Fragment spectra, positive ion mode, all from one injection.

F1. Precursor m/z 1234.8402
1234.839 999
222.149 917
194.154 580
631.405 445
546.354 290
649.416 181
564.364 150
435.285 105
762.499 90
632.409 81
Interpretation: C62H112N11O14+; most likely C62H111N11O14 as [M+H]+. No structure assigned. Class: Peptidomimetics. (p = 0.90). RT 6.4 min.
Peak assignments: 194.154 C12H20NO+; 222.149 C13H20NO2+; 435.285 C24H39N2O5+; 1234.839 C62H112N11O14+ (precursor)
Structure candidates for C62H111N11O14 [M+H]+, most likely first: CCC(=O)CC(O)CC(C)CC(NC(=O)C1CC(C)CN1C(=O)C=CC(C)CC)C(=O)NC(C(=O)NC(C)(C)C(=O)NC(CC(C)C)C(=O)NC(CC(C)C)C(=O)NC(C)(C)C(=O)NC(C)(C)C(=O)NCCC(=O)NC(C)CCCON)C(O)C(C)C (0.12); Leucinostatin K, CCC(=O)CC(O)CC(C)CC(NC(=O)C1CC(C)CN1C(=O)C=CC(C)CC)C(=O)NC(C(=O)NC(C)(C)C(=O)NC(CC(C)C)C(=O)NC(CC(C)C)C(=O)NC(C)(C)C(=O)NC(C)(C)C(=O)NCCC(=O)NC(C)C[N+](C)(C)[O-])C(O)C(C)C (0.06); not listed (0.82)

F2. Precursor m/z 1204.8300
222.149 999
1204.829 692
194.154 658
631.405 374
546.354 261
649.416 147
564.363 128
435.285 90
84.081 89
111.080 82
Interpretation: C61H109N11O13, [M+H]+: Leucinostatin B or an isomer (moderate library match). CCC(=O)CC(O)CC(C)CC(NC(=O)C1CC(C)CN1C(=O)C=CC(C)CC)C(=O)NC(C(=O)NC(C)(C)C(=O)NC(CC(C)C)C(=O)NC(CC(C)C)C(=O)NC(C)(C)C(=O)NC(C)(C)C(=O)NCCC(=O)NC(C)CNC)C(O)C(C)C. Class: Carboxylic acids and derivatives. RT 6.5 min.
Peak assignments: 84.081 C5H10N+; 111.080 C7H11O+; 194.154 C12H20NO+; 222.149 C13H20NO2+; 435.285 C24H39N2O5+; 1204.829 C61H110N11O13+ (precursor)

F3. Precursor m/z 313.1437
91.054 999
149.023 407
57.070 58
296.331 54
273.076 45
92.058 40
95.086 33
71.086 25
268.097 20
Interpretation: Composition C19H21O4+; not identified further. Class: Benzene and substituted derivatives. (p = 1.00). RT 7.0 min.
Peak assignments: 57.070 C4H9+; 91.054 C7H7+; 149.023 C8H5O3+

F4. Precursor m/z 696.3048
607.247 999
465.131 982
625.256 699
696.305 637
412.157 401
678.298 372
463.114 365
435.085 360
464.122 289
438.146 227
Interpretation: Level 4: C39H45F3NO5P | [M+H]+. RT 7.1 min.
Peak assignments: 464.122 C26H21F2NO3P+; 678.298 C39H44F3NO4P+ (H2O lost); 696.305 C39H46F3NO5P+ (precursor)

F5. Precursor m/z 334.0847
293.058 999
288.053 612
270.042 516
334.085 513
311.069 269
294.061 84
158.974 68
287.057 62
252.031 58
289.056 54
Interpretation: No confident match or formula. RT 7.1 min.

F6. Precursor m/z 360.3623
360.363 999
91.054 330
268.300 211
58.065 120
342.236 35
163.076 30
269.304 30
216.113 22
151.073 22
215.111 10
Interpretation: [M]+ of C25H46N: Cetalkonium, CCCCCCCCCCCCCCCC[N+](C)(C)Cc1ccccc1, or an isomer much like it. Class: Benzene and substituted derivatives. (p = 0.96). RT 7.8 min.
Peak assignments: 58.065 C3H8N+; 91.054 C7H7+; 268.300 C18H38N+ (C7H8 lost); 360.363 C25H46N+ (precursor)
Structure candidates for C25H46N [M]+, most likely first: Cetalkonium, CCCCCCCCCCCCCCCC[N+](C)(C)Cc1ccccc1 (0.96); not listed (0.04)

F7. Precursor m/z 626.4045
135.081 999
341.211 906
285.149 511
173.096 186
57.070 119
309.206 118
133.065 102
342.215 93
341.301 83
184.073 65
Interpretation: C37H56NO7+; most likely C37H52O7 as [M+NH4]+. No structure assigned. Class: Benzene and substituted derivatives. (p = 0.92). RT 8.0 min.
Peak assignments: 57.070 C4H9+; 133.065 C9H9O+; 135.081 C9H11O+; 173.096 C12H13O+; 285.149 C18H21O3+; 309.206 C18H29O4+; 341.211 C22H29O3+

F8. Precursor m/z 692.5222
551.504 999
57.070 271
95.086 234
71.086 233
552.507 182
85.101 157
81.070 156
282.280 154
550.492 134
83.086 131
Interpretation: Composition C37H75NO8P+; not identified further. Class: Glycerophospholipids. (p = 1.00). RT 9.0 min.
Peak assignments: 57.070 C4H9+; 71.086 C5H11+; 81.070 C6H9+; 83.086 C6H11+; 85.101 C6H13+; 95.086 C7H11+; 282.280 C18H36NO+; 551.504 C35H67O4+

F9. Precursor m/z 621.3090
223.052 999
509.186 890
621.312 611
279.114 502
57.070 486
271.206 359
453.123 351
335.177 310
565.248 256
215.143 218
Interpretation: C33H51O7P2+; most likely C33H50O7P2 as [M+H]+. No structure assigned. Class: Benzene and substituted derivatives. (p = 0.94). RT 9.3 min.
Peak assignments: 57.070 C4H9+; 215.143 C15H19O+; 223.052 C11H12O3P+; 271.206 C19H27O+; 279.114 C15H20O3P+; 335.177 C19H28O3P+; 453.123 C21H27O7P2+; 509.186 C25H35O7P2+; 565.248 C29H43O7P2+ (C4H8 lost); 621.312 C33H51O7P2+ (precursor)
Structure candidates for C33H50O7P2 [M+H]+, most likely first: CC(C)(C)c1ccc(OP2OCC3(CO2)COP(=O)(Oc2ccc(C(C)(C)C)cc2C(C)(C)C)OC3)c(C(C)(C)C)c1 (0.30); CC(C)(C)c1ccc(OP2(=O)OCC3(CO2)COP(=O)(c2ccc(C(C)(C)C)cc2C(C)(C)C)OC3)c(C(C)(C)C)c1 (in silico) (0.04); not listed (0.66)

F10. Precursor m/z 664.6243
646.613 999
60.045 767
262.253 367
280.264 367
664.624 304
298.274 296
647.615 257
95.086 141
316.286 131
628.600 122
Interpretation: Composition C42H82NO4+; not identified further. (p = 0.98). RT 9.9 min.
Peak assignments: 60.045 C2H6NO+; 95.086 C7H11+; 262.253 C18H32N+; 280.264 C18H34NO+; 298.274 C18H36NO2+; 316.286 C18H38NO3+; 646.613 C42H80NO3+ (H2O lost); 664.624 C42H82NO4+ (precursor)

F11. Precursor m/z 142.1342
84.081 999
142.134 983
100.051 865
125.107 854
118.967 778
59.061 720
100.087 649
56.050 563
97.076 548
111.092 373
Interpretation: Composition C7H16N3+; not identified further. (p = 0.96). RT 11.2 min.
Peak assignments: 56.050 C3H6N+ (C4H10N2 lost); 59.061 C2H7N2+ (C5H9N lost); 84.081 C5H10N+ (C2H6N2 lost); 97.076 C5H9N2+ (C2H7N lost); 100.087 C4H10N3+ (C3H6 lost); 111.092 C6H11N2+ (CH5N lost); 125.107 C7H13N2+ (NH3 lost); 142.134 C7H16N3+ (precursor)

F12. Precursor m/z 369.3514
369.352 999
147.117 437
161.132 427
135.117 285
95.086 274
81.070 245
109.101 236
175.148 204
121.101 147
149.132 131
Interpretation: Composition C27H45+; not identified further. Class: Steroids and steroid derivatives. (p = 1.00). RT 11.4 min.
Peak assignments: 81.070 C6H9+; 95.086 C7H11+; 109.101 C8H13+; 121.101 C9H13+; 135.117 C10H15+; 147.117 C11H15+; 149.132 C11H17+; 161.132 C12H17+; 175.148 C13H19+; 369.352 C27H45+ (precursor)

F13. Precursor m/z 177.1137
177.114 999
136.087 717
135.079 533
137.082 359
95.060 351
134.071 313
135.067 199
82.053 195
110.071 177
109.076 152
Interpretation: Best ion formula, uncertain: C9H13N4+. (p = 0.59). RT 11.7 min.
Peak assignments: 95.060 C5H7N2+ (C4H6N2 lost); 109.076 C6H9N2+ (C3H4N2 lost); 110.071 C5H8N3+ (C4H5N lost); 134.071 C7H8N3+ (C2H5N lost); 135.067 C6H7N4+ (C3H6 lost); 135.079 C7H9N3+•; 136.087 C7H10N3+ (C2H3N lost); 137.082 C6H9N4+ (C3H4 lost); 177.114 C9H13N4+ (precursor)

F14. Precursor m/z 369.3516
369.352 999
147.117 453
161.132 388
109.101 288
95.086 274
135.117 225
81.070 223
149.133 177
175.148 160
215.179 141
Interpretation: Composition C27H45+; not identified further. Class: Steroids and steroid derivatives. (p = 1.00). RT 11.8 min.
Peak assignments: 81.070 C6H9+; 95.086 C7H11+; 109.101 C8H13+; 135.117 C10H15+; 147.117 C11H15+; 149.133 C11H17+; 161.132 C12H17+; 175.148 C13H19+; 215.179 C16H23+; 369.352 C27H45+ (precursor)

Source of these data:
Mass spectrometer: Q Exactive
Run details: run type: standard; material: altertoxin II; method: C18 reverse phase, positive ESI, Q Exactive; extract: ethyl acetate
Project: Chemical and Genetic Fungal Diversity
